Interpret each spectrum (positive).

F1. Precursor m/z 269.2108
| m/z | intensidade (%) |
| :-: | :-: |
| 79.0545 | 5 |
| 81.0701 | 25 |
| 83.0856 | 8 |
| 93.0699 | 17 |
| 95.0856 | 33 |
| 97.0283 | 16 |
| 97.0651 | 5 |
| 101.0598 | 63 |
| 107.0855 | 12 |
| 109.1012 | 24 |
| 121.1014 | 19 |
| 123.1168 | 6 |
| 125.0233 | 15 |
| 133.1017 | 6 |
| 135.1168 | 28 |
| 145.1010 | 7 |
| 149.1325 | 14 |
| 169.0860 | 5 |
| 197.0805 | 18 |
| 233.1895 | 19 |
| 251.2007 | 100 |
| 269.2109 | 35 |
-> Ion formula C16H29O3+; adduct and structure open. Estimated probability 1.00. Elutes at 768 s.
Peak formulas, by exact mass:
- 79.0545 = C6H7+
- 81.0701 = C6H9+
- 83.0856 = C6H11+
- 93.0699 = C7H9+
- 95.0856 = C7H11+
- 97.0283 = C5H5O2+
- 97.0651 = C6H9O+
- 101.0598 = C5H9O2+
- 107.0855 = C8H11+
- 109.1012 = C8H13+
- 121.1014 = C9H13+
- 123.1168 = C9H15+
- 133.1017 = C10H13+
- 135.1168 = C10H15+
- 145.1010 = C11H13+
- 149.1325 = C11H17+
- 169.0860 = C9H13O3+
- 233.1895 = C16H25O+
- 251.2007 = C16H27O2+
- 269.2109 = C16H29O3+ precursor

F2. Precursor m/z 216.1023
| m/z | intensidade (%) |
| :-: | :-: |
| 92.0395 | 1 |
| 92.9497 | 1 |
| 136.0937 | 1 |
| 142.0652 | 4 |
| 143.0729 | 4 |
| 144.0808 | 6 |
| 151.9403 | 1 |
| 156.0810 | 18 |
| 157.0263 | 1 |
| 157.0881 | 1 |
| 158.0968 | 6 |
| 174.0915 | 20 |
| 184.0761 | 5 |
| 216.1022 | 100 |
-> C13H14NO2+; most likely C13H14NO2 as [M]+. No structure assigned. Estimated probability 0.78. Elutes at 784 s.
Peak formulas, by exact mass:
- 142.0652 = C10H8N+
- 143.0729 = C10H9N+•
- 144.0808 = C10H10N+
- 156.0810 = C11H10N+
- 158.0968 = C11H12N+
- 174.0915 = C11H12NO+
- 184.0761 = C12H10NO+
- 216.1022 = C13H14NO2+ precursor
Candidates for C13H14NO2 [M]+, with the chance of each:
- 0.14 COC(=O)C[n+]1ccc(C)c2ccccc21 (in silico)
- 0.05 COC(=O)C[n+]1c(C)ccc2ccccc21 (in silico)
- 0.81 something else

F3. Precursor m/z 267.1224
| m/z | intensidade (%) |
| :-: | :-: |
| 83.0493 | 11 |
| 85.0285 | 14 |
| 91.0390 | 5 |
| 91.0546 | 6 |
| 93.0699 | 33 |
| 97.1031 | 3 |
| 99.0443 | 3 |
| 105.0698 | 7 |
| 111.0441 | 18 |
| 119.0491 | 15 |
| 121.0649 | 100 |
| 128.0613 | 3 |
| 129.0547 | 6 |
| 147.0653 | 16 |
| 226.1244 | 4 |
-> Ion formula C14H19O5+; adduct and structure open. Estimated probability 0.99. Elutes at 794 s.
Peak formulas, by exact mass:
- 83.0493 = C5H7O+
- 85.0285 = C4H5O2+
- 91.0390 = C3H7O3+
- 91.0546 = C7H7+
- 93.0699 = C7H9+
- 105.0698 = C8H9+
- 111.0441 = C6H7O2+
- 119.0491 = C8H7O+
- 121.0649 = C8H9O+
- 129.0547 = C6H9O3+
- 147.0653 = C6H11O4+

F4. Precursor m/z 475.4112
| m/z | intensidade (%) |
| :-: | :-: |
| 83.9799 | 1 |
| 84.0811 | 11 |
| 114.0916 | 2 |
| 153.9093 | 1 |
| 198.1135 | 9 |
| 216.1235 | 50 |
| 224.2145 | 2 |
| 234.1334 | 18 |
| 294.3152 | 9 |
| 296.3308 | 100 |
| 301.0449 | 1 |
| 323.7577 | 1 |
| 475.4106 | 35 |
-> C26H55N2O5+; most likely C26H54N2O5 as [M+H]+. No structure assigned. Likely class: Organooxygen compounds. Estimated probability 0.97. Elutes at 803 s.
Peak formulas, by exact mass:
- 84.0811 = C5H10N+
- 198.1135 = C10H16NO3+
- 216.1235 = C10H18NO4+
- 234.1334 = C10H20NO5+
- 294.3152 = C20H40N+
- 296.3308 = C20H42N+
- 475.4106 = C26H55N2O5+ precursor
Candidates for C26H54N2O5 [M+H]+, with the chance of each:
- 0.18 CCCCCCCCCCCCCCCCNCCCCNCC(=O)C(O)C(O)C(O)CO (in silico)
- 0.04 CCCCCCCCCCCCCCCCNCCCCNCC1(O)OCC(O)C(O)C1O (in silico)
- 0.78 something else

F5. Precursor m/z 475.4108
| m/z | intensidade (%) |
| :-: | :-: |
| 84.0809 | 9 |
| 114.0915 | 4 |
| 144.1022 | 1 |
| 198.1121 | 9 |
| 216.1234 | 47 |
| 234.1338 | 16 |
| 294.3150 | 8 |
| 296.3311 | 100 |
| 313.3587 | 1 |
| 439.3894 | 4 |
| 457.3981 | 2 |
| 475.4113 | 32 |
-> C26H55N2O5+; most likely C26H54N2O5 as [M+H]+. No structure assigned. Estimated probability 0.97. Elutes at 813 s.
Peak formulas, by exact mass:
- 84.0809 = C5H10N+
- 198.1121 = C10H16NO3+
- 216.1234 = C10H18NO4+
- 234.1338 = C10H20NO5+
- 294.3150 = C20H40N+
- 296.3311 = C20H42N+
- 475.4113 = C26H55N2O5+ precursor
Candidates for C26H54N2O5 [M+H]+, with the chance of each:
- 0.18 CCCCCCCCCCCCCCCCNCCCCNCC(=O)C(O)C(O)C(O)CO (in silico)
- 0.04 CCCCCCCCCCCCCCCCNCCCCNCC1(O)OCC(O)C(O)C1O (in silico)
- 0.78 something else

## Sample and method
Organism: Serratia plymuthica
Mass spectrometer: Q-Exactive
Preparation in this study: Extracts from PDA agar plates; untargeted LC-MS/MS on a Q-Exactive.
Medium: PDA agar
Treatment: monoculture
Project: Fusarium - Serratia Interaction
